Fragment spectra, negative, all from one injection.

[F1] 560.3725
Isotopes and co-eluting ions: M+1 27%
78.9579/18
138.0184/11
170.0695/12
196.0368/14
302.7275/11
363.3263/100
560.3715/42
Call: LPE 24:2, C29H56NO7P, [M-H]-; lysophosphatidylethanolamine by its class-specific fragments. It comes off at 207 s. Collision energy 40.

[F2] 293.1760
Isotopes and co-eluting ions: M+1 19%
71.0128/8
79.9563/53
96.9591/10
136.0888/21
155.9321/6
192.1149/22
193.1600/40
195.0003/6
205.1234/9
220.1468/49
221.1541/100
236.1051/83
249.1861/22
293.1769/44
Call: Fragment formulas: 249.1861 C16H25O2-, 221.1541 C14H21O2-, 205.1234 C13H17O2-, 193.1600 C13H21O-, 71.0128 C3H3O2-. Ion C17H25O4-, likely [M-H]- of C17H26O4; structure open. (p = 0.90). It comes off at 34 s. Collision energy 40.

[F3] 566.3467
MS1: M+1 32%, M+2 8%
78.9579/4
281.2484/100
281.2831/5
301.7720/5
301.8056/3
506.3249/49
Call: Fragments: 506.3249 C25H49NO7P-, 281.2484 C18H33O2-. Level 3: LPC 18:1 | C26H52NO7P | [M+HCOO]-. It comes off at 101 s. Collision energy 40.

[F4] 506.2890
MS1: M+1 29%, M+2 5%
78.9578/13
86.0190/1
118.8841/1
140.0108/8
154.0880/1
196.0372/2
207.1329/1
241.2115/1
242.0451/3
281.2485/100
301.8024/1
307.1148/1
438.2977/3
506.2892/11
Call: Fragments: 281.2485 C18H33O2-, 140.0108 C2H7NO4P-. Ion C24H45NO8P-, likely [M-H]- of C24H46NO8P; structure open. Class: Glycerophospholipids. (p = 0.98). It comes off at 119 s. Collision energy 40.
Possible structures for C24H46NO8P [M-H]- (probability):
  CCCCCCCCC=CCCCCCCCC(=O)OCC(COP(=O)(O)OCCN)OC=O (in silico), p=15%
  CCCCCCCCC=CCCCCCCCC(=O)OC(COC=O)COP(=O)(O)OCCN (in silico), p=8%
  other, p=77%

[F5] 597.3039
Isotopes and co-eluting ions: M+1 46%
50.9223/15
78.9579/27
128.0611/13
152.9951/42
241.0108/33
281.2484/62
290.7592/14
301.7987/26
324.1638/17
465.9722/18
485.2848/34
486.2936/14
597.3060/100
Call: [M-H]- of LPI 18:1, C27H51O12P (rule-based lipid annotation). Double-bond position and branching are not determined. It comes off at 70 s. Collision energy 40.

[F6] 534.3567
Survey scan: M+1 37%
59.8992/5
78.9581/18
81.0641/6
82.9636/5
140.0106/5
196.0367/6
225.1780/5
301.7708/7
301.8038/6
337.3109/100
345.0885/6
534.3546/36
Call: Fragments: 337.3109 C22H41O2-, 78.9581 O3P-. Lipid: LPE 22:1 (C27H54NO7P, [M-H]-). It comes off at 202 s. Collision energy 40.

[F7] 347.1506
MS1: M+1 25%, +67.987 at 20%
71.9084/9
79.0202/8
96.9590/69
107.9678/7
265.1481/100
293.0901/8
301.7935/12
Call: Unassigned. It comes off at 41 s. Collision energy 40.

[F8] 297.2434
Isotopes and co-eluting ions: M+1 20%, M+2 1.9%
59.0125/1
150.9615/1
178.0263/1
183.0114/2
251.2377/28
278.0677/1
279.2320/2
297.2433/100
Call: Peaks explained: 279.2320 C18H31O2-, 251.2377 C17H31O-. The ion is C18H33O3-. Class: Fatty Acyls. (p = 1.00). It comes off at 74 s. Collision energy 40.

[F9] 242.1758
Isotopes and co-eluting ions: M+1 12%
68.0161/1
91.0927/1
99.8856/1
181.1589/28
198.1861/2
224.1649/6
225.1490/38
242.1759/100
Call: Ion C13H24NO3-, likely [M-H]- of C13H25NO3; structure open. (p = 1.00). It comes off at 27 s. Collision energy 40.
Possible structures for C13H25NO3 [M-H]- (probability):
  13-amino-13-oxotridecanoic acid, NC(=O)CCCCCCCCCCCC(=O)O (in silico), p=17%
  other, p=83%

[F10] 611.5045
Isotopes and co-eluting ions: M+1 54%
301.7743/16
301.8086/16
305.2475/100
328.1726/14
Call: The ion is C40H67O4-. (p = 0.95). It comes off at 172 s. Collision energy 40.

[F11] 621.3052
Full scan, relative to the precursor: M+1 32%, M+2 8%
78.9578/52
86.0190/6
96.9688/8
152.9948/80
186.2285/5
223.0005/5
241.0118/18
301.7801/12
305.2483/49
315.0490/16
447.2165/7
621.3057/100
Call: Fragments are those of a lysophosphatidylinositol. Mass fits LPI 20:3, C29H51O12P, as [M-H]-. The chain is known only by its carbons and double bonds. It comes off at 63 s. Collision energy 40.

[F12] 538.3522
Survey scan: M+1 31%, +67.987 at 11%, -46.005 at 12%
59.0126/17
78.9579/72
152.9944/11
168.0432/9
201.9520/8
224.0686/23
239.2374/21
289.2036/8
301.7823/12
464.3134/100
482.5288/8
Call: The ion is C26H53NO8P-. (p = 0.98). It comes off at 110 s. Collision energy 40.

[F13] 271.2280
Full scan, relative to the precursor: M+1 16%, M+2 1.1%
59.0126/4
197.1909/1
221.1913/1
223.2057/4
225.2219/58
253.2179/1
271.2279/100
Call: Peaks explained: 225.2219 C15H29O-, 223.2057 C15H27O-. The ion is C16H31O3-. Class: Fatty Acyls. (p = 1.00). It comes off at 66 s. Collision energy 40.

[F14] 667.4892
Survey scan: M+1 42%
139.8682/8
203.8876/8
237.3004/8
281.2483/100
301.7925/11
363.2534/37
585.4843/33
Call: No annotation. It comes off at 180 s. Collision energy 40.

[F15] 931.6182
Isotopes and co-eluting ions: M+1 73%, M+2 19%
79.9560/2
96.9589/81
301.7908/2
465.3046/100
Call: The ion is C54H91O8S2-. Class: Steroids and steroid derivatives. Another ion of the same compound would help confirm this. (p = 0.97). It comes off at 185 s. Collision energy 40.

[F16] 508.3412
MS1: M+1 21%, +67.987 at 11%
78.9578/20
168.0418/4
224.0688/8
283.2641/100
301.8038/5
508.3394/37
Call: Assigned ions: 283.2641 C18H35O2-, 224.0688 C7H15NO5P-. Ion C25H51NO7P-, likely [M-H]- of C25H52NO7P; structure open. (p = 0.99). It comes off at 149 s. Collision energy 40.
Possible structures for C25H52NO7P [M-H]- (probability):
  CCCCCCCCCCCCCCCCCC(=O)OCC(O)COP(=O)(O)OCCN(C)C, p=47%
  other, p=53%

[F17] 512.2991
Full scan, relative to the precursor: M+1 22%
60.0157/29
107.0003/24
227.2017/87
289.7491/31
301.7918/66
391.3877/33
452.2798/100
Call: [M+HCOO]- of LPC 14:0, C22H46NO7P (rule-based lipid annotation). It comes off at 63 s. Collision energy 40.

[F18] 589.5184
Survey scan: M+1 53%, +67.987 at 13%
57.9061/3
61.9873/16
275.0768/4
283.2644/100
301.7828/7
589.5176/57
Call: The ion is C36H70NaO4-. Another ion of the same compound would help confirm this. (p = 0.96). It comes off at 210 s. Collision energy 40.

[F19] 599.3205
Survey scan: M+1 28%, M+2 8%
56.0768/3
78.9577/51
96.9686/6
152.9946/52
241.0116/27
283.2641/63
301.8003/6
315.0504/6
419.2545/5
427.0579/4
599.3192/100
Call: Fragment formulas: 283.2641 C18H35O2-, 241.0116 C6H10O8P-, 152.9946 C3H6O5P-, 96.9686 H2O4P-. LPI 18:0, C27H53O12P, [M-H]-; lysophosphatidylinositol by its class-specific fragments. The spectrum gives chain length, not branching or attachment site. It comes off at 102 s. Collision energy 40.

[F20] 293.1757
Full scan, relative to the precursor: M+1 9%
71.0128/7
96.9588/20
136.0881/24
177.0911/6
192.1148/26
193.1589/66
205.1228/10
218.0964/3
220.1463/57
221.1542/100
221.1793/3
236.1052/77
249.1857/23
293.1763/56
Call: Peaks explained: 221.1542 C14H21O2-, 193.1589 C13H21O-. The ion is best explained as C17H25O4-. It comes off at 170 s. Collision energy 40.

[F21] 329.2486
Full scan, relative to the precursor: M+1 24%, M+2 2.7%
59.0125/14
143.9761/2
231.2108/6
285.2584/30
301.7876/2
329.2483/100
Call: Ion C22H33O2-, likely [M-H]- of C22H34O2; structure open. Class: Fatty Acyls. (p = 0.98). It comes off at 151 s. Collision energy 40.

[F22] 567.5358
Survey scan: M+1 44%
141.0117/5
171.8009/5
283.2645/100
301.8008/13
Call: The ion is C36H71O4-. (p = 0.95). It comes off at 209 s. Collision energy 40.

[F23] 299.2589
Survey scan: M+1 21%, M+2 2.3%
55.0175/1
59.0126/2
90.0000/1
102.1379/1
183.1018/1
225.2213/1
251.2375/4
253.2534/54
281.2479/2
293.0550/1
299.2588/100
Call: The ion is C18H35O3-. Class: Fatty Acyls. (p = 1.00). It comes off at 99 s. Collision energy 40.

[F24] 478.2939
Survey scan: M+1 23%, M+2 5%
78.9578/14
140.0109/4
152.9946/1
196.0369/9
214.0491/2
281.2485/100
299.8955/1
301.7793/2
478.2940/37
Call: Peaks explained: 281.2485 C18H33O2-, 196.0369 C5H11NO5P-. lysophosphatidylethanolamine; LPE 18:1; C23H46NO7P; [M-H]-. It comes off at 112 s. Collision energy 40.

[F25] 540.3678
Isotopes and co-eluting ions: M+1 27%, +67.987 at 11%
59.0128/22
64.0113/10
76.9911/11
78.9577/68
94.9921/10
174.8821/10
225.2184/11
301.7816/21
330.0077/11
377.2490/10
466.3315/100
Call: Unassigned. It comes off at 118 s. Collision energy 40.

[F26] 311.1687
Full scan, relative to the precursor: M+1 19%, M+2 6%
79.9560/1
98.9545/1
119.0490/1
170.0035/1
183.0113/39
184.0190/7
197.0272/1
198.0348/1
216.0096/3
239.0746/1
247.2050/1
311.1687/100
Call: Ion C17H27O3S-, likely [M-H]- of C17H28O3S; structure open. Class: Benzene and substituted derivatives. (p = 0.99). It comes off at 51 s. Collision energy 40.
Possible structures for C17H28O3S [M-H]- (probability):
  4-undecan-3-ylbenzenesulfonic acid, CCCCCCCCC(CC)c1ccc(S(=O)(=O)O)cc1, p=13%
  4-undecan-6-ylbenzenesulfonic acid, CCCCCC(CCCCC)c1ccc(S(=O)(=O)O)cc1, p=11%
  C11-LAS, CCCCCCC(CCCC)c1ccc(S(=O)(=O)O)cc1, p=7%
  4-undecan-2-ylbenzenesulfonic acid, CCCCCCCCCC(C)c1ccc(S(=O)(=O)O)cc1, p=7%
  other, p=62%

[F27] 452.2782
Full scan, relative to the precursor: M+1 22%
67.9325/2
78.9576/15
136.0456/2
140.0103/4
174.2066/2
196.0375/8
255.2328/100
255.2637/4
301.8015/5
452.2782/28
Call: Fragments are those of a lysophosphatidylethanolamine. Mass fits LPE 16:0, C21H44NO7P, as [M-H]-. Branching and the place of the chain on the backbone are not determined. It comes off at 98 s. Collision energy 40.

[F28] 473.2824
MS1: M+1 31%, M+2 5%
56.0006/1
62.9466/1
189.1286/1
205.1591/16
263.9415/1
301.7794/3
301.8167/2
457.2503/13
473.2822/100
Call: Ion C28H42O4P-, likely [M-H]- of C28H43O4P; structure open. (p = 0.96). It comes off at 92 s. Collision energy 40.
Possible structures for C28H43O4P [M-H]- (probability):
  bis(2,4-ditert-butylphenyl) hydrogen phosphate, CC(C)(C)c1ccc(OP(=O)(O)Oc2ccc(C(C)(C)C)cc2C(C)(C)C)c(C(C)(C)C)c1, p=44%
  bis(3,5-ditert-butyl-4-hydroxyphenyl)phosphinic acid, CC(C)(C)c1cc(P(=O)(O)c2cc(C(C)(C)C)c(O)c(C(C)(C)C)c2)cc(C(C)(C)C)c1O, p=11%
  bis(3,5-ditert-butylphenyl) hydrogen phosphate, CC(C)(C)c1cc(OP(=O)(O)Oc2cc(C(C)(C)C)cc(C(C)(C)C)c2)cc(C(C)(C)C)c1, p=4%
  other, p=41%

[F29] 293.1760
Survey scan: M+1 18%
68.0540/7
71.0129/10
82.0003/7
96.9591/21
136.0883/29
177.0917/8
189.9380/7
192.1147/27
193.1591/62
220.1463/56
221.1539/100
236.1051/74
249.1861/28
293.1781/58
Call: No confident match or formula. It comes off at 89 s. Collision energy 40.

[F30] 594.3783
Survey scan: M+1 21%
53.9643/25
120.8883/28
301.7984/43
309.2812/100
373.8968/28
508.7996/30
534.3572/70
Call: lysophosphatidylcholine; LPC 20:1; C28H56NO7P; [M+HCOO]-. It comes off at 159 s. Collision energy 40.

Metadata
Organism or sample type: Homo sapiens; Rickettsia parkeri
Instrument: Thermo Q Exactive HF hybrid Orbitrap
Run details: time: 4 days; strain: A549; material: A549 cells; treatment: Rickettsia parkeri infection
Dataset: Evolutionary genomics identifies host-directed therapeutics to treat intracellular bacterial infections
